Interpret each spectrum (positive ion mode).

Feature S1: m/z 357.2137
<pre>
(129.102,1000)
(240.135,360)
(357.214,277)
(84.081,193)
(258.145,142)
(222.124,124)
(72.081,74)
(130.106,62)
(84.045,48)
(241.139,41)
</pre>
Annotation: Composition C16H29N4O5+; not identified further. Estimated probability 0.97. RT 30 s.
Peaks:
- m/z 72.081 C4H10N+
- m/z 84.045 C4H6NO+
- m/z 84.081 C5H10N+
- m/z 129.102 C6H13N2O+
- m/z 222.124 C11H16N3O2+
- m/z 240.135 C11H18N3O3+
- m/z 258.145 C11H20N3O4+ (C5H9NO lost)
- m/z 357.214 C16H29N4O5+ precursor
Ranked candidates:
- Glu-Lys-Val, CC(C)C(NC(=O)C(CCCCN)NC(=O)C(N)CCC(=O)O)C(=O)O as [M+H-H2O]+ (17%)
- CC(C)C(NC(=O)C(CCCCN)NC(=O)C1CCC(=O)N1)C(=O)O as [M+H]+ (in silico) (11%)
- other (72%)

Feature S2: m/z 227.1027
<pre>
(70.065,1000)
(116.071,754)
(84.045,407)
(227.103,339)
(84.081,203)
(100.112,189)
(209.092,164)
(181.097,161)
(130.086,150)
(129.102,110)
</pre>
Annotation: C10H15N2O4+; most likely C10H14N2O4 as [M+H]+. No structure assigned. Estimated probability 0.90. RT 31 s.
Peaks:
- m/z 70.065 C4H8N+
- m/z 84.045 C4H6NO+
- m/z 84.081 C5H10N+
- m/z 116.071 C5H10NO2+
- m/z 129.102 C6H13N2O+ (C4H2O3 lost)
- m/z 130.086 C6H12NO2+ (C4H3NO2 lost)
- m/z 181.097 C9H13N2O2+ (CH2O2 lost)
- m/z 209.092 C10H13N2O3+ (H2O lost)
- m/z 227.103 C10H15N2O4+ precursor

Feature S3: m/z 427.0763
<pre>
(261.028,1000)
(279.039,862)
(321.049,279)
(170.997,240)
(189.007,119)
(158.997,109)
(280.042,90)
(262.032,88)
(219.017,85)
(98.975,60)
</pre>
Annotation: Not annotated. RT 34 s.

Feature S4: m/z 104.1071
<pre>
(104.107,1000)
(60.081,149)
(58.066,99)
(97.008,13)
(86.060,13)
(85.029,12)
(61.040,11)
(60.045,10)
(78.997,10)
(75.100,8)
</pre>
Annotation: [M]+ of C5H14NO: Choline, C[N+](C)(C)CCO. Class: Organonitrogen compounds. Estimated probability 0.95. RT 37 s.
Peaks:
- m/z 58.066 C3H8N+ dimethyliminium
- m/z 60.045 C2H6NO+ (C3H8 lost)
- m/z 60.081 C3H10N+ protonated trimethylamine
- m/z 104.107 C5H14NO+ precursor
Ranked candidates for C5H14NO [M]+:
- Choline, C[N+](C)(C)CCO (95%)
- other (5%)

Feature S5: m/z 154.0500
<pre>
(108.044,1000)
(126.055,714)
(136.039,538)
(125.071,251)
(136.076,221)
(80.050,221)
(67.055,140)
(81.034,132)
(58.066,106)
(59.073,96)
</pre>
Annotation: C7H8NO3+; most likely C7H7NO3 as [M+H]+. No structure assigned. Estimated probability 0.90. RT 40 s.
Peaks:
- m/z 67.055 C5H7+ (C2HNO3 lost)
- m/z 80.050 C5H6N+ (C2H2O3 lost)
- m/z 81.034 C5H5O+ (C2H3NO2 lost)
- m/z 108.044 C6H6NO+ (CH2O2 lost)
- m/z 126.055 C6H8NO2+ (CO lost)
- m/z 136.039 C7H6NO2+ (H2O lost)
Ranked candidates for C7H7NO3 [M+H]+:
- 3-Hydroxyanthranilic acid, Nc1c(O)cccc1C(=O)O (7%)
- 3-amino-2,4-dihydroxybenzaldehyde, Nc1c(O)ccc(C=O)c1O (4%)
- other (89%)

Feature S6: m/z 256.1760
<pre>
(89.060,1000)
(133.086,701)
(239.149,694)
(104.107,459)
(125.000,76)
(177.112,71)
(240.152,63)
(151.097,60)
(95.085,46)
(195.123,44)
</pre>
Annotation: Composition C10H26NO6+; not identified further. Estimated probability 1.00. RT 43 s.
Peaks:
- m/z 89.060 C4H9O2+
- m/z 95.085 C7H11+
- m/z 133.086 C6H13O3+
- m/z 151.097 C6H15O4+
- m/z 177.112 C8H17O4+ (C2H9NO2 lost)
- m/z 195.123 C8H19O5+ (C2H7NO lost)
- m/z 239.149 C10H23O6+ (NH3 lost)

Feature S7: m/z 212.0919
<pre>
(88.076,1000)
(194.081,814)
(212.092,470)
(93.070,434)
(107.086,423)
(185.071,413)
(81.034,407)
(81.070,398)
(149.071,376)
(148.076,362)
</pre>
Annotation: Not annotated. RT 44 s.

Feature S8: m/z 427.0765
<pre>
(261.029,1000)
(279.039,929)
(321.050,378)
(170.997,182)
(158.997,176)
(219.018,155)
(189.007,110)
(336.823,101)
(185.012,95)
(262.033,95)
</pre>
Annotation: No confident match or formula. RT 44 s.

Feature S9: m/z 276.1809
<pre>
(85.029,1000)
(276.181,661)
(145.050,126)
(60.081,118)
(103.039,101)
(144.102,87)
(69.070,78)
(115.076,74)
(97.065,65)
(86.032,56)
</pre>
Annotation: Fragments are those of a acylcarnitine. Mass fits CAR 6:0;O, C13H25NO5, as [M+H]+. The places of the oxygens and of any double bond are not determined. RT 48 s.
Peaks:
- m/z 60.081 C3H10N+
- m/z 69.070 C5H9+
- m/z 85.029 C4H5O2+
- m/z 97.065 C6H9O+
- m/z 103.039 C4H7O3+
- m/z 115.076 C6H11O2+
- m/z 144.102 C7H14NO2+
- m/z 145.050 C6H9O4+
- m/z 276.181 C13H26NO5+ precursor

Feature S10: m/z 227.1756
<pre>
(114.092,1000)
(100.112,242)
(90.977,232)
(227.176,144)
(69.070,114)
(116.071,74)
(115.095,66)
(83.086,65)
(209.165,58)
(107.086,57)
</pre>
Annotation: Composition C12H23N2O2+; not identified further. Estimated probability 0.99. RT 55 s.
Peaks:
- m/z 69.070 C5H9+
- m/z 83.086 C6H11+
- m/z 100.112 C6H14N+
- m/z 107.086 C8H11+
- m/z 114.092 C6H12NO+
- m/z 116.071 C5H10NO2+
- m/z 209.165 C12H21N2O+ (H2O lost)
- m/z 227.176 C12H23N2O2+ precursor

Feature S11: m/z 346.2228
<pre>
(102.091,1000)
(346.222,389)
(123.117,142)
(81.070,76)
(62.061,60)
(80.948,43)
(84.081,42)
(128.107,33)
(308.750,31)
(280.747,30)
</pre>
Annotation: C17H32NO6+; most likely C17H31NO6 as [M+H]+. No structure assigned. Estimated probability 0.98. RT 55 s.
Peaks:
- m/z 62.061 C2H8NO+
- m/z 81.070 C6H9+
- m/z 84.081 C5H10N+
- m/z 102.091 C5H12NO+
- m/z 123.117 C9H15+
- m/z 346.222 C17H32NO6+ precursor
Ranked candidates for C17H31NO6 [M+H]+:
- CC1(C)CC(OC(=O)CCC(=O)OCCO)CC(C)(C)N1CCO (in silico) (16%)
- CC1(C)CC(OCCOC(=O)CCC(=O)O)CC(C)(C)N1CCO (in silico) (5%)
- other (79%)

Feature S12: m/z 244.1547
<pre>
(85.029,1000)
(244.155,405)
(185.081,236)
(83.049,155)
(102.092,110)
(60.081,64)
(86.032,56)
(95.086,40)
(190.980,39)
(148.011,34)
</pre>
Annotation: C12H22NO4, seen as [M]+: CAR 5:1. RT 63 s.
Peaks:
- m/z 60.081 C3H10N+
- m/z 83.049 C5H7O+
- m/z 85.029 C4H5O2+
- m/z 185.081 C9H13O4+ (C3H9N lost)
- m/z 244.155 C12H22NO4+ precursor

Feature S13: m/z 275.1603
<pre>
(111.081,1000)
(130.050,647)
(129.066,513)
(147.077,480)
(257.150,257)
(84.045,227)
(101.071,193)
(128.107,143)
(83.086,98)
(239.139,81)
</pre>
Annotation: C12H23N2O5+; most likely C12H22N2O5 as [M+H]+. No structure assigned. Class: Carboxylic acids and derivatives. Estimated probability 0.99. RT 70 s.
Peaks:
- m/z 83.086 C6H11+
- m/z 84.045 C4H6NO+
- m/z 101.071 C4H9N2O+
- m/z 111.081 C7H11O+
- m/z 128.107 C7H14NO+
- m/z 129.066 C5H9N2O2+
- m/z 130.050 C5H8NO3+
- m/z 147.077 C5H11N2O3+
- m/z 239.139 C12H19N2O3+ (2 H2O lost)
- m/z 257.150 C12H21N2O4+ (H2O lost)
Ranked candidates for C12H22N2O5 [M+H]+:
- N(2)-(3-hydroxy-3-methylhexanoyl)-glutamine, CCCC(C)(O)CC(=O)NC(CCC(N)=O)C(=O)O (30%)
- 5-amino-2-(3-hydroxyheptanoylamino)-5-oxopentanoic acid, CCCCC(O)CC(=O)NC(CCC(N)=O)C(=O)O (in silico) (3%)
- other (67%)

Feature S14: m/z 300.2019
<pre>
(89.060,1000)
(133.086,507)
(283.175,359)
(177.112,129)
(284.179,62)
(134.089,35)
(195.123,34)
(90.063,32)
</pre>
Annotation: [M+NH4]+ of C12H26O7: Hexaethylene glycol, OCCOCCOCCOCCOCCOCCO. Class: Organooxygen compounds. Estimated probability 0.94. RT 72 s.
Peaks:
- m/z 89.060 C4H9O2+ (*CCOCCO)
- m/z 133.086 C6H13O3+ (*CCOCCOCCO)
- m/z 283.175 C12H27O7+ (NH3 lost)
Ranked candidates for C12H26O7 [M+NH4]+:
- Hexaethylene glycol, OCCOCCOCCOCCOCCOCCO (94%)
- other (6%)

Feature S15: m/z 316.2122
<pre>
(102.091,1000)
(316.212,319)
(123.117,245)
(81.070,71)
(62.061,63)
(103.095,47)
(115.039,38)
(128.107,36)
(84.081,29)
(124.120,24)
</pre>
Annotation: C16H30NO5+; most likely C16H29NO5 as [M+H]+. No structure assigned. Class: Fatty Acyls. Estimated probability 0.92. RT 73 s.
Peaks:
- m/z 62.061 C2H8NO+
- m/z 81.070 C6H9+
- m/z 102.091 C5H12NO+
- m/z 123.117 C9H15+
- m/z 316.212 C16H30NO5+ precursor
Ranked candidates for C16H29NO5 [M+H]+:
- COC(=O)CCC(=O)OCCN1C(C)(C)CC(O)CC1(C)C (11%)
- CC1(C)CC(OC(=O)CCCC(=O)O)CC(C)(C)N1CCO (in silico) (3%)
- COC(=O)CCC(=O)OC1CC(C)(C)N(CCO)C(C)(C)C1 (in silico) (3%)
- other (83%)

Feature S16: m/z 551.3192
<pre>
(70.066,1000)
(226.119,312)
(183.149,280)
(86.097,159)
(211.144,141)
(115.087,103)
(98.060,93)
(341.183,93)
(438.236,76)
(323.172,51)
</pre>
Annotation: C26H43N6O7+; most likely C26H42N6O7 as [M+H]+. No structure assigned. Class: Polypeptides. Estimated probability 1.00. RT 77 s.
Peaks:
- m/z 70.066 C4H8N+
- m/z 86.097 C5H12N+
- m/z 98.060 C5H8NO+
- m/z 115.087 C5H11N2O+
- m/z 183.149 C10H19N2O+
- m/z 211.144 C11H19N2O2+
- m/z 226.119 C10H16N3O3+
- m/z 323.172 C15H23N4O4+
- m/z 341.183 C15H25N4O5+

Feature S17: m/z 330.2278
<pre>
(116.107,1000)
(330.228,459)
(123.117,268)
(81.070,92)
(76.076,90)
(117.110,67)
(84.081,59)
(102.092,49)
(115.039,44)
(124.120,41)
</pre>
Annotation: C17H32NO5+; most likely C17H31NO5 as [M+H]+. No structure assigned. Class: Fatty Acyls. Estimated probability 0.96. RT 78 s.
Peaks:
- m/z 76.076 C3H10NO+
- m/z 81.070 C6H9+
- m/z 84.081 C5H10N+
- m/z 102.092 C5H12NO+
- m/z 115.039 C5H7O3+
- m/z 116.107 C6H14NO+
- m/z 123.117 C9H15+
- m/z 330.228 C17H32NO5+ precursor
Ranked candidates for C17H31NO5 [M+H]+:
- COCCN1C(C)(C)CC(OC(=O)CCCC(=O)O)CC1(C)C (in silico) (9%)
- COCCN1C(C)(C)CC(OC(=O)CCC(=O)OC)CC1(C)C (in silico) (6%)
- other (85%)

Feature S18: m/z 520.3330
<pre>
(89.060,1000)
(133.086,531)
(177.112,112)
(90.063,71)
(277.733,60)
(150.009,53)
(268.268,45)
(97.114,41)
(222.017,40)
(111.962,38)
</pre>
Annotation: [M+NH4]+ of C22H46O12: undecaethylene glycol, OCCOCCOCCOCCOCCOCCOCCOCCOCCOCCOCCO. Class: Organooxygen compounds. Estimated probability 0.93. RT 150 s.
Peaks:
- m/z 89.060 C4H9O2+ (*CCOCCO)
- m/z 133.086 C6H13O3+ (*CCOCCOCCO)
- m/z 177.112 C8H17O4+ (*CCOCCOCCOCCO)
Ranked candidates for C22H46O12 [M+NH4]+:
- undecaethylene glycol, OCCOCCOCCOCCOCCOCCOCCOCCOCCOCCOCCO (93%)
- other (7%)

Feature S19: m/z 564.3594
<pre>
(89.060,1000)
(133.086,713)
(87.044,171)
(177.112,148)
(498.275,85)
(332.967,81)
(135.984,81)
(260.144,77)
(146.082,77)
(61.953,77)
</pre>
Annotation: [M+NH4]+ of C24H50O13: dodecaethylene glycol, OCCOCCOCCOCCOCCOCCOCCOCCOCCOCCOCCOCCO. Class: Organooxygen compounds. Estimated probability 0.93. RT 154 s.
Peaks:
- m/z 87.044 C4H7O2+
- m/z 89.060 C4H9O2+ (*CCOCCO)
- m/z 133.086 C6H13O3+ (*CCOCCOCCO)
- m/z 177.112 C8H17O4+ (*CCOCCOCCOCCO)
- m/z 260.144 C19H18N+
Ranked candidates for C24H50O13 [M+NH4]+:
- dodecaethylene glycol, OCCOCCOCCOCCOCCOCCOCCOCCOCCOCCOCCOCCO (93%)
- other (7%)

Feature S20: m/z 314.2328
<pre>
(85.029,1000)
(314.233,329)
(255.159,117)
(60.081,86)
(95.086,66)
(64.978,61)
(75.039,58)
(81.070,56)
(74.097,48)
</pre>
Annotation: [M+H]+ of CAR 10:1, C17H31NO4 (rule-based lipid annotation). RT 218 s.
Peaks:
- m/z 60.081 C3H10N+
- m/z 74.097 C4H12N+
- m/z 81.070 C6H9+
- m/z 85.029 C4H5O2+
- m/z 95.086 C7H11+
- m/z 255.159 C14H23O4+ (C3H9N lost)
- m/z 314.233 C17H32NO4+ precursor

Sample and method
Organism: Homo sapiens
Mass spectrometer: Q Exactive
Sample metadata: material: human milk
Tags: Human milk, Breastmilk
